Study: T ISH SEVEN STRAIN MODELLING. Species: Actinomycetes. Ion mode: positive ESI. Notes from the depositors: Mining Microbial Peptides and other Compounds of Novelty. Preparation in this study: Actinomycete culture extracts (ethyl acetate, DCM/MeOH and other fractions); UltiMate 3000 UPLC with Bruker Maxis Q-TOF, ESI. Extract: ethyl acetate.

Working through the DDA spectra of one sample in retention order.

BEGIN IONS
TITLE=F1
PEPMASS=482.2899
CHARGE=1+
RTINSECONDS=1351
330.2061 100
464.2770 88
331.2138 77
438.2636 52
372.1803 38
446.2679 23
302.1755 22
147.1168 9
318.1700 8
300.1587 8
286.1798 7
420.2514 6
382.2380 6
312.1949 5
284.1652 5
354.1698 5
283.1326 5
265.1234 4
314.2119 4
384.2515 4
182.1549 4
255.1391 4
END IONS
Best ion formula, uncertain: C29H40NO5+. Confidence 0.84.
Assigned peaks: 147.1168: C11H15+; 265.1234: C18H17O2+; 283.1326: C18H19O3+; 284.1652: C18H22NO2+; 286.1798: C18H24NO2+; 300.1587: C18H22NO3+; 302.1755: C18H24NO3+; 312.1949: C20H26NO2+; 314.2119: C20H28NO2+; 318.1700: C18H24NO4+; 330.2061: C20H28NO3+; 354.1698: C21H24NO4+; 372.1803: C21H26NO5+; 382.2380: C24H32NO3+; 420.2514: C27H34NO3+; 438.2636: C27H36NO4+; 446.2679: C29H36NO3+; 464.2770: C29H38NO4+

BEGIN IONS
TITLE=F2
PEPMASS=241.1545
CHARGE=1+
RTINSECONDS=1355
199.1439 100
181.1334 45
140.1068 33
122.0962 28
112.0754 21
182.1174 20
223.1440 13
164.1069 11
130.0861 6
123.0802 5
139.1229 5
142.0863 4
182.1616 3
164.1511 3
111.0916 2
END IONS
Likely formula C12H20N2O3 ([M+H]+, ion C12H21N2O3+). Confidence 0.84.
Assigned peaks: 112.0754: C6H10NO+; 122.0962: C8H12N+; 123.0802: C8H11O+; 130.0861: C6H12NO2+; 139.1229: C8H15N2+; 140.1068: C8H14NO+; 164.1069: C10H14NO+; 181.1334: C10H17N2O+; 182.1174: C10H16NO2+; 199.1439: C10H19N2O2+; 223.1440: C12H19N2O2+

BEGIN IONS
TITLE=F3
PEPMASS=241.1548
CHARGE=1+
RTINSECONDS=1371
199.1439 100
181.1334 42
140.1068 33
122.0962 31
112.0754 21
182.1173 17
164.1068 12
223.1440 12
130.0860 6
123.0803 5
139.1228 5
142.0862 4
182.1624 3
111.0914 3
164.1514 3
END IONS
Likely formula C12H20N2O3 ([M+H]+, ion C12H21N2O3+). Confidence 0.84.
Assigned peaks: 112.0754: C6H10NO+; 122.0962: C8H12N+; 123.0803: C8H11O+; 130.0860: C6H12NO2+; 139.1228: C8H15N2+; 140.1068: C8H14NO+; 142.0862: C7H12NO2+; 164.1068: C10H14NO+; 181.1334: C10H17N2O+; 182.1173: C10H16NO2+; 199.1439: C10H19N2O2+; 223.1440: C12H19N2O2+

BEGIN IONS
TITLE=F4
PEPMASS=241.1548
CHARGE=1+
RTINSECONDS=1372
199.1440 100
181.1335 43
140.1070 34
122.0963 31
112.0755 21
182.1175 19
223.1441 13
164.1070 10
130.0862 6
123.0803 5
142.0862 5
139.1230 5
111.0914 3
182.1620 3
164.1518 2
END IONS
Likely formula C12H20N2O3 ([M+H]+, ion C12H21N2O3+). Confidence 0.84.
Assigned peaks: 112.0755: C6H10NO+; 122.0963: C8H12N+; 123.0803: C8H11O+; 130.0862: C6H12NO2+; 139.1230: C8H15N2+; 140.1070: C8H14NO+; 142.0862: C7H12NO2+; 164.1070: C10H14NO+; 181.1335: C10H17N2O+; 182.1175: C10H16NO2+; 199.1440: C10H19N2O2+; 223.1441: C12H19N2O2+

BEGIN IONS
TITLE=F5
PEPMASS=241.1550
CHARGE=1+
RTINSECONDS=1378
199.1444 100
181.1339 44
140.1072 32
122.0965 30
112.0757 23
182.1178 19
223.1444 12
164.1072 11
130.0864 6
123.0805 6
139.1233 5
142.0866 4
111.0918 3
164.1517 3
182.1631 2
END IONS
Ion formula C12H21N2O3+; adduct and structure open. Confidence 0.99.
Assigned peaks: 112.0757: C6H10NO+; 122.0965: C8H12N+; 123.0805: C8H11O+; 130.0864: C6H12NO2+; 139.1233: C8H15N2+; 140.1072: C8H14NO+; 164.1072: C10H14NO+; 181.1339: C10H17N2O+; 182.1178: C10H16NO2+; 199.1444: C10H19N2O2+; 223.1444: C12H19N2O2+

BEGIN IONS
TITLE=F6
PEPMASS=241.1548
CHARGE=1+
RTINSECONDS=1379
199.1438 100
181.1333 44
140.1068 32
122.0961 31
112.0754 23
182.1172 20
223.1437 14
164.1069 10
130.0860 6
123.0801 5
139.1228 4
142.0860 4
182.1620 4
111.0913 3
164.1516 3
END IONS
Ion formula C12H21N2O3+; adduct and structure open. Confidence 0.99.
Assigned peaks: 112.0754: C6H10NO+; 122.0961: C8H12N+; 123.0801: C8H11O+; 130.0860: C6H12NO2+; 139.1228: C8H15N2+; 140.1068: C8H14NO+; 142.0860: C7H12NO2+; 164.1069: C10H14NO+; 181.1333: C10H17N2O+; 182.1172: C10H16NO2+; 199.1438: C10H19N2O2+; 223.1437: C12H19N2O2+

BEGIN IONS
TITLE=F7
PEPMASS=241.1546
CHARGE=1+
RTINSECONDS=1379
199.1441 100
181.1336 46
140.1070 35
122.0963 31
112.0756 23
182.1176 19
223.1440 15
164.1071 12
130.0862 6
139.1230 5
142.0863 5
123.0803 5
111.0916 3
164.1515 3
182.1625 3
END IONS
Ion formula C12H21N2O3+; adduct and structure open. Confidence 0.99.
Assigned peaks: 112.0756: C6H10NO+; 122.0963: C8H12N+; 123.0803: C8H11O+; 130.0862: C6H12NO2+; 139.1230: C8H15N2+; 140.1070: C8H14NO+; 142.0863: C7H12NO2+; 164.1071: C10H14NO+; 181.1336: C10H17N2O+; 182.1176: C10H16NO2+; 199.1441: C10H19N2O2+; 223.1440: C12H19N2O2+

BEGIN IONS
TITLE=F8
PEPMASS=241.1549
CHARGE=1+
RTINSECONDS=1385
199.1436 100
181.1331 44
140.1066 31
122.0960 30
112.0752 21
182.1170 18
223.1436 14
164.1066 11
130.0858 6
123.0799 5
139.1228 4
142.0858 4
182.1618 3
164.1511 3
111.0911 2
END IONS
Ion formula C12H21N2O3+; adduct and structure open. Confidence 0.99.
Assigned peaks: 112.0752: C6H10NO+; 122.0960: C8H12N+; 123.0799: C8H11O+; 130.0858: C6H12NO2+; 139.1228: C8H15N2+; 140.1066: C8H14NO+; 142.0858: C7H12NO2+; 164.1066: C10H14NO+; 181.1331: C10H17N2O+; 182.1170: C10H16NO2+; 199.1436: C10H19N2O2+; 223.1436: C12H19N2O2+

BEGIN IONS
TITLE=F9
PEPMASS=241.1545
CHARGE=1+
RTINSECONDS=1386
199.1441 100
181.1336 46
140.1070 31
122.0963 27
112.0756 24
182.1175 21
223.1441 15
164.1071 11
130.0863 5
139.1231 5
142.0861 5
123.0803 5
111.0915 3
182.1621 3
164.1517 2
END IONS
Ion formula C12H21N2O3+; adduct and structure open. Confidence 0.99.
Assigned peaks: 112.0756: C6H10NO+; 122.0963: C8H12N+; 123.0803: C8H11O+; 130.0863: C6H12NO2+; 139.1231: C8H15N2+; 140.1070: C8H14NO+; 142.0861: C7H12NO2+; 164.1071: C10H14NO+; 181.1336: C10H17N2O+; 182.1175: C10H16NO2+; 199.1441: C10H19N2O2+; 223.1441: C12H19N2O2+

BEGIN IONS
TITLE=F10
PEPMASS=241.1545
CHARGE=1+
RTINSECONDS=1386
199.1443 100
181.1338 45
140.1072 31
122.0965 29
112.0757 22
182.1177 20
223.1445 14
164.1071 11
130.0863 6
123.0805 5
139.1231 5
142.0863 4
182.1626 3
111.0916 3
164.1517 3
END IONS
Likely formula C12H20N2O3 ([M+H]+, ion C12H21N2O3+). Confidence 0.84.
Assigned peaks: 112.0757: C6H10NO+; 122.0965: C8H12N+; 123.0805: C8H11O+; 130.0863: C6H12NO2+; 139.1231: C8H15N2+; 140.1072: C8H14NO+; 142.0863: C7H12NO2+; 164.1071: C10H14NO+; 181.1338: C10H17N2O+; 182.1177: C10H16NO2+; 199.1443: C10H19N2O2+; 223.1445: C12H19N2O2+

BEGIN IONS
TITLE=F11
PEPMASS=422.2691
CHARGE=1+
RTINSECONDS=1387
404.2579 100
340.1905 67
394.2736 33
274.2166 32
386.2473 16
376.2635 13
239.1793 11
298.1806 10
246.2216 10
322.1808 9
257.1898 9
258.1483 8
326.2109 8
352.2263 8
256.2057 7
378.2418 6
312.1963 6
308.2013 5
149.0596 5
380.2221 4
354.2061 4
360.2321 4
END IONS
Best ion formula, uncertain: C27H36NO3+. Confidence 0.84.
Assigned peaks: 149.0596: C9H9O2+; 239.1793: C18H23+; 246.2216: C17H28N+; 256.2057: C18H26N+; 257.1898: C18H25O+; 258.1483: C16H20NO2+; 274.2166: C18H28NO+; 298.1806: C19H24NO2+; 308.2013: C21H26NO+; 312.1963: C20H26NO2+; 322.1808: C21H24NO2+; 326.2109: C21H28NO2+; 340.1905: C21H26NO3+; 352.2263: C23H30NO2+; 376.2635: C26H34NO+; 378.2418: C25H32NO2+; 386.2473: C27H32NO+; 394.2736: C26H36NO2+; 404.2579: C27H34NO2+

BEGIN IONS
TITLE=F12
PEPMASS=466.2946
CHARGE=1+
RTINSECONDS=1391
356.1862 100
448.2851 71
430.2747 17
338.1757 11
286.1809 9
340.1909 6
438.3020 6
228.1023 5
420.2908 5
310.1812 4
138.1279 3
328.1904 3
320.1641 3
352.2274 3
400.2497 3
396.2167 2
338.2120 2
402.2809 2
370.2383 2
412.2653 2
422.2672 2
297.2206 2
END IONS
Ion formula C29H40NO4+; adduct and structure open. Confidence 0.97.
Assigned peaks: 228.1023: C14H14NO2+; 286.1809: C18H24NO2+; 338.1757: C21H24NO3+; 340.1909: C21H26NO3+; 356.1862: C21H26NO4+; 420.2908: C28H38NO2+; 430.2747: C29H36NO2+; 438.3020: C28H40NO3+; 448.2851: C29H38NO3+

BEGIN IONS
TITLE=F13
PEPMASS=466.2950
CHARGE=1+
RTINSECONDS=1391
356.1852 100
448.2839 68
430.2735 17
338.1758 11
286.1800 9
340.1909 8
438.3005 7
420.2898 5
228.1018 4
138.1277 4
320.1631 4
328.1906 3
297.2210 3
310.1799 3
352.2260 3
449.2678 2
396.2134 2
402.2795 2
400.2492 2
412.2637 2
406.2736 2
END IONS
Ion formula C29H40NO4+; adduct and structure open. Confidence 0.97.
Assigned peaks: 228.1018: C14H14NO2+; 286.1800: C18H24NO2+; 338.1758: C21H24NO3+; 340.1909: C21H26NO3+; 356.1852: C21H26NO4+; 420.2898: C28H38NO2+; 430.2735: C29H36NO2+; 438.3005: C28H40NO3+; 448.2839: C29H38NO3+

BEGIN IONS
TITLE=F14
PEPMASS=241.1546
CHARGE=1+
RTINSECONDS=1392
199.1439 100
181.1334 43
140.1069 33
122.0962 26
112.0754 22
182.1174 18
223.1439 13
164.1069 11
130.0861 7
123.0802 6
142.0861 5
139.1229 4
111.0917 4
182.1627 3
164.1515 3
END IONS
Likely formula C12H20N2O3 ([M+H]+, ion C12H21N2O3+). Confidence 0.84.
Assigned peaks: 112.0754: C6H10NO+; 122.0962: C8H12N+; 123.0802: C8H11O+; 130.0861: C6H12NO2+; 139.1229: C8H15N2+; 140.1069: C8H14NO+; 142.0861: C7H12NO2+; 164.1069: C10H14NO+; 181.1334: C10H17N2O+; 182.1174: C10H16NO2+; 199.1439: C10H19N2O2+; 223.1439: C12H19N2O2+

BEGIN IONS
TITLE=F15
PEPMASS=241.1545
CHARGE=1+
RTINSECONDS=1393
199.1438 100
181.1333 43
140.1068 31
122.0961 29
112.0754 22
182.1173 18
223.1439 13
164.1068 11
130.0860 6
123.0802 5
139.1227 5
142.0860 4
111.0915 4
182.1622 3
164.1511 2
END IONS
Likely formula C12H20N2O3 ([M+H]+, ion C12H21N2O3+). Confidence 0.84.
Assigned peaks: 112.0754: C6H10NO+; 122.0961: C8H12N+; 123.0802: C8H11O+; 130.0860: C6H12NO2+; 139.1227: C8H15N2+; 140.1068: C8H14NO+; 164.1068: C10H14NO+; 181.1333: C10H17N2O+; 182.1173: C10H16NO2+; 199.1438: C10H19N2O2+; 223.1439: C12H19N2O2+

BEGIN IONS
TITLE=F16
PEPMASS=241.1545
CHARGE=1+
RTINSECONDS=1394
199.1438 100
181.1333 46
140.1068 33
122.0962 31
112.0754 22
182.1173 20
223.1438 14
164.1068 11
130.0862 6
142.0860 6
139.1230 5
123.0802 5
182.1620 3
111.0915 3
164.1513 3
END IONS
Likely formula C12H20N2O3 ([M+H]+, ion C12H21N2O3+). Confidence 0.84.
Assigned peaks: 112.0754: C6H10NO+; 122.0962: C8H12N+; 123.0802: C8H11O+; 130.0862: C6H12NO2+; 139.1230: C8H15N2+; 140.1068: C8H14NO+; 142.0860: C7H12NO2+; 164.1068: C10H14NO+; 181.1333: C10H17N2O+; 182.1173: C10H16NO2+; 199.1438: C10H19N2O2+; 223.1438: C12H19N2O2+

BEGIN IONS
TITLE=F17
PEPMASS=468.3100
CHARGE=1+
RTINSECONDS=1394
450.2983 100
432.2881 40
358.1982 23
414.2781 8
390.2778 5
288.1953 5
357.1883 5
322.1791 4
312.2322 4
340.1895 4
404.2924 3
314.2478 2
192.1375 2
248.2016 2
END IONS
Likely formula C29H41NO4 ([M+H]+, ion C29H42NO4+). Confidence 0.83.
Assigned peaks: 288.1953: C18H26NO2+; 322.1791: C21H24NO2+; 358.1982: C21H28NO4+; 390.2778: C27H36NO+; 414.2781: C29H36NO+; 432.2881: C29H38NO2+; 450.2983: C29H40NO3+

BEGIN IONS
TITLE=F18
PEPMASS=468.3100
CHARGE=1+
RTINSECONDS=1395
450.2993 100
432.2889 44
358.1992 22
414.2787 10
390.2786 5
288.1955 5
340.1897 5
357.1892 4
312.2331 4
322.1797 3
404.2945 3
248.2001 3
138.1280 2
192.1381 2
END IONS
Ion formula C29H42NO4+; adduct and structure open. Confidence 0.97.
Assigned peaks: 288.1955: C18H26NO2+; 312.2331: C21H30NO+; 340.1897: C21H26NO3+; 358.1992: C21H28NO4+; 390.2786: C27H36NO+; 414.2787: C29H36NO+; 432.2889: C29H38NO2+; 450.2993: C29H40NO3+

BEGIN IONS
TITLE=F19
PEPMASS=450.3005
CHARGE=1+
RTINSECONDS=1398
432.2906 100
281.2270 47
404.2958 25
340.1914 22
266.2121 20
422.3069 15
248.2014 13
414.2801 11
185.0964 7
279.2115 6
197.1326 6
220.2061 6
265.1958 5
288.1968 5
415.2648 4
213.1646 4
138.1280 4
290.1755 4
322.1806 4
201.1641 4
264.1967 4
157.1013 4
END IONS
Ion formula C29H40NO3+; adduct and structure open. Confidence 0.99.
Assigned peaks: 185.0964: C13H13O+; 197.1326: C15H17+; 213.1646: C16H21+; 220.2061: C15H26N+; 248.2014: C16H26NO+; 265.1958: C20H25+; 266.2121: C16H28NO2+; 279.2115: C21H27+; 281.2270: C21H29+; 288.1968: C18H26NO2+; 340.1914: C21H26NO3+; 404.2958: C28H38NO+; 414.2801: C29H36NO+; 415.2648: C29H35O2+; 422.3069: C28H40NO2+; 432.2906: C29H38NO2+

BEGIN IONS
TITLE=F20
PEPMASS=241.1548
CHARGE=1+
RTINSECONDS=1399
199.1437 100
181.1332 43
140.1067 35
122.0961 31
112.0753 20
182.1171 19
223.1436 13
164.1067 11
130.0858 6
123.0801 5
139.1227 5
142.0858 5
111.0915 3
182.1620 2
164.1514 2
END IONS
Likely formula C12H20N2O3 ([M+H]+, ion C12H21N2O3+). Confidence 0.84.
Assigned peaks: 112.0753: C6H10NO+; 122.0961: C8H12N+; 123.0801: C8H11O+; 130.0858: C6H12NO2+; 139.1227: C8H15N2+; 140.1067: C8H14NO+; 142.0858: C7H12NO2+; 164.1067: C10H14NO+; 181.1332: C10H17N2O+; 182.1171: C10H16NO2+; 199.1437: C10H19N2O2+; 223.1436: C12H19N2O2+
